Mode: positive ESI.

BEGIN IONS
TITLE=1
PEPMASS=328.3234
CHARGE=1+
81.0697 50
95.0857 58
254.2853 180 C17H36N+
266.2858 106 C18H36N+
280.3008 59 C19H38N+
282.3160 185 C19H40N+
284.2959 999 C18H38NO+
285.2993 111
310.3121 93 C20H40NO+
328.3225 292 C20H42NO2+ (precursor)
END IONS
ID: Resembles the [M+H]+ spectrum of SPB 19:1;O2 (m/z 314.3054); the precursor differs by +CH2. Likely C20H41NO2, observed as [M+H]+. Reads as one more CH2 (methylated form or homolog). The formula is firmer than the structure. Observed at 5.3 min.

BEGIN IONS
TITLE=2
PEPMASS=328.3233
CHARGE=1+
81.0693 57
95.0855 54
254.2851 145 C17H36N+
266.2851 97 C18H36N+
280.3021 34 C19H38N+
282.3174 102 C19H40N+
284.2961 999 C18H38NO+
285.3010 108
310.3110 104 C20H40NO+
328.3226 286 C20H42NO2+ (precursor)
END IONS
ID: Level 3: related to SPB 19:1;O2, with +CH2 (+14.0157 Da). Ion C20H42NO2+, neutral C20H41NO2. Most simply one more CH2 (methylated form or homolog), position undetermined. Treat the relationship as a lead only. Observed at 5.3 min.

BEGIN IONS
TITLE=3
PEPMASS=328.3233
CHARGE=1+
81.0693 44
95.0843 44
254.2851 173 C17H36N+
266.2867 90 C18H36N+
280.3025 45 C19H38N+
282.3164 90 C19H40N+
284.2966 999 C18H38NO+
285.2980 125
310.3109 156 C20H40NO+
328.3229 267 C20H42NO2+ (precursor)
END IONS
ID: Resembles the [M+H]+ spectrum of SPB 19:1;O2 (m/z 314.3054); the precursor differs by +CH2. Likely C20H41NO2, observed as [M+H]+. Suggests one more CH2 (methylated form or homolog). Treat the relationship as a lead only. Observed at 5.3 min.

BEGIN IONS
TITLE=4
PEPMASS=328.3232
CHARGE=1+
95.0858 61
254.2841 179 C17H36N+
255.2902 47
266.2845 87 C18H36N+
280.3004 56 C19H38N+
282.3190 103
284.2953 999 C18H38NO+
285.2998 136
310.3106 105 C20H40NO+
328.3222 288 C20H42NO2+ (precursor)
END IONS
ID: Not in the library, but it fragments like SPB 19:1;O2 offset by +14.0157 = +CH2. So [M+H]+ of C20H41NO2. Suggests one more CH2 (methylated form or homolog). Treat the relationship as a lead only. Observed at 5.3 min.

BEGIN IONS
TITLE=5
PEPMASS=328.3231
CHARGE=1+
81.0683 57
109.1000 40
254.2834 191 C17H36N+
266.2855 121 C18H36N+
280.3006 44 C19H38N+
282.3152 101 C19H40N+
284.2961 999 C18H38NO+
285.2987 143
310.3096 80 C20H40NO+
328.3217 255 C20H42NO2+ (precursor)
END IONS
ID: The ion is C20H42NO2+. (p = 0.98). Observed at 5.3 min.

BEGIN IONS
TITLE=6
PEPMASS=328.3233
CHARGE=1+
81.0691 51
254.2853 149 C17H36N+
255.2812 33
266.2858 82 C18H36N+
280.3004 35 C19H38N+
282.3162 98 C19H40N+
284.2957 999 C18H38NO+
285.2992 109
310.3101 112 C20H40NO+
328.3243 255 C20H42NO2+ (precursor)
END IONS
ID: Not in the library, but it fragments like SPB 19:1;O2 offset by +14.0157 = +CH2. So [M+H]+ of C20H41NO2. Suggests one more CH2 (methylated form or homolog). Treat the relationship as a lead only. Observed at 5.3 min.

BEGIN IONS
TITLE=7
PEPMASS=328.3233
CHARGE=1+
95.0848 82
254.2858 192 C17H36N+
255.2846 39
266.2849 106 C18H36N+
280.3080 44
282.3190 114
284.2972 999 C18H38NO+
285.3003 175
310.3127 101 C20H40NO+
328.3222 316 C20H42NO2+ (precursor)
END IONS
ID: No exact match. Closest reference: SPB 19:1;O2 ([M+H]+ 314.3054), shifted by +14.0157 (+CH2). So [M+H]+ of C20H41NO2. Probably one more CH2 (methylated form or homolog); the site is not known. The formula is firmer than the structure. Observed at 5.3 min.

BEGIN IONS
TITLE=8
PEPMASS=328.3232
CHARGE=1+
95.0877 107
254.2854 216 C17H36N+
266.2858 96 C18H36N+
280.3030 64
282.3161 150 C19H40N+
284.2955 999 C18H38NO+
285.3009 143
310.3122 92 C20H40NO+
311.3176 46
328.3228 266 C20H42NO2+ (precursor)
END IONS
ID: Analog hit: SPB 19:1;O2 | [M+H]+ | delta +14.0157 | +CH2. Formula C20H41NO2, [M+H]+. Likely change: one more CH2 (methylated form or homolog). The scaffold is a hypothesis. Observed at 5.3 min.

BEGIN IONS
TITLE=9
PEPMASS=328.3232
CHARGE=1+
81.0692 44 C6H9+
83.0831 52
95.0851 33
254.2823 186 C17H36N+
266.2895 96
282.3160 91 C19H40N+
284.2963 999 C18H38NO+
285.2996 83
310.3171 91
328.3232 261 C20H42NO2+ (precursor)
END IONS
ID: The ion is C20H42NO2+. (p = 0.98). Observed at 5.3 min.

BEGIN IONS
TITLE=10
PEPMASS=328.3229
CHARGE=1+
81.0693 63 C6H9+
95.0870 157 C7H11+
254.2865 86 C17H36N+
266.2846 75 C18H36N+
280.3018 115 C19H38N+
282.3194 106
284.2951 999 C18H38NO+
285.2982 142
310.3050 64
328.3250 296 C20H42NO2+ (precursor)
END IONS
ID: The ion is C20H42NO2+. (p = 0.98). Observed at 5.3 min.

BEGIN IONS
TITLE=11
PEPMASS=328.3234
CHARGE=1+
109.0999 61 C8H13+
221.9029 34
254.2839 383 C17H36N+
266.2794 42
280.3034 59
282.3190 107
284.2933 999 C18H38NO+
285.2973 128
310.3117 182 C20H40NO+
328.3203 267 C20H42NO2+ (precursor)
END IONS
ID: The ion is C20H42NO2+. (p = 0.98). Observed at 5.4 min.

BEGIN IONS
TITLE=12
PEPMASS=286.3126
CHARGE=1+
105.0452 45
268.2986 547 C18H38N+
269.2970 199
272.1573 58
284.3315 34
286.3114 999 C18H40NO+ (precursor)
END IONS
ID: Likely formula C18H39NO ([M+H]+, ion C18H40NO+). (p = 0.99). Observed at 5.7 min.
Candidates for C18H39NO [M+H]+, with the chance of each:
- 1-(pentadecylamino)propan-2-ol, CCCCCCCCCCCCCCCNCC(C)O (26%)
- none of these (74%)

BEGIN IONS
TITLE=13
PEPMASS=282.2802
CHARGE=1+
97.0629 166
100.0705 207
109.1023 268 C8H13+
114.0933 231
123.1182 350 C9H15+
135.1168 172 C10H15+
149.1359 164
226.2179 265 C14H28NO+
265.2533 345 C18H33O+
282.2807 999 C18H36NO+ (precursor)
END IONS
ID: The ion is C18H36NO+. (p = 0.97). Observed at 6.2 min.

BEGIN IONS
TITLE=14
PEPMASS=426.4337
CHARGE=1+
81.0706 40
95.0859 38
254.2846 104 C17H36N+
255.2860 62
266.2853 153 C18H36N+
284.2954 999 C18H38NO+
285.3022 110
378.4154 59
408.4243 100 C27H54NO+
426.4337 432 C27H56NO2+ (precursor)
END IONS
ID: Best ion formula, uncertain: C27H56NO2+. (p = 0.83). Observed at 7.1 min.

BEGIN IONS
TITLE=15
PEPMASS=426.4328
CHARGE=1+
95.0856 34
109.1019 55 C8H13+
254.2889 122
266.2862 180 C18H36N+
284.2962 999 C18H38NO+
285.2957 99
380.4254 102 C26H54N+
426.4321 442 C27H56NO2+ (precursor)
END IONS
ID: Best ion formula, uncertain: C27H56NO2+. (p = 0.83). Observed at 7.1 min.

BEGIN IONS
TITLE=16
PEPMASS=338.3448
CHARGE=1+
83.0854 115 C6H11+
93.0680 127
95.0862 175 C7H11+
97.1015 178 C7H13+
100.0755 111 C5H10NO+
121.1009 153 C9H13+
149.1331 129 C11H17+
303.3055 230 C22H39+
321.3167 311 C22H41O+
338.3450 999 C22H44NO+ (precursor)
END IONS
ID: The ion is C22H44NO+. (p = 0.97). Observed at 7.4 min.

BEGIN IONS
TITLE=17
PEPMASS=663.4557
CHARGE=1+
327.0784 338
383.1418 609 C22H24O4P+
439.2068 631 C26H32O4P+
440.2122 174
495.2672 999 C30H40O4P+
496.2694 239
551.3344 726 C34H48O4P+
607.3943 742 C38H56O4P+
608.3973 259
663.4586 735 C42H64O4P+ (precursor)
END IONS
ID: Putatively Tris(2,4-di-tert-butylphenyl)phosphate (C42H63O4P, [M+H]+): CC(C)(C)c1ccc(OP(=O)(Oc2ccc(C(C)(C)C)cc2C(C)(C)C)Oc2ccc(C(C)(C)C)cc2C(C)(C)C)c(C(C)(C)C)c1. Observed at 9.6 min.

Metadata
Acquired on: Maxis II HD
Preparation in this study: Commercial lipid standards diluted in solvent, 5 uL injected, positive ion mode on a Maxis II HD qTOF.
Method: positive mode, Maxis II HD qTOF
Run type: standard
Data set: Lipid standards and lipid mixtures
Tags: qTOF, Lipids
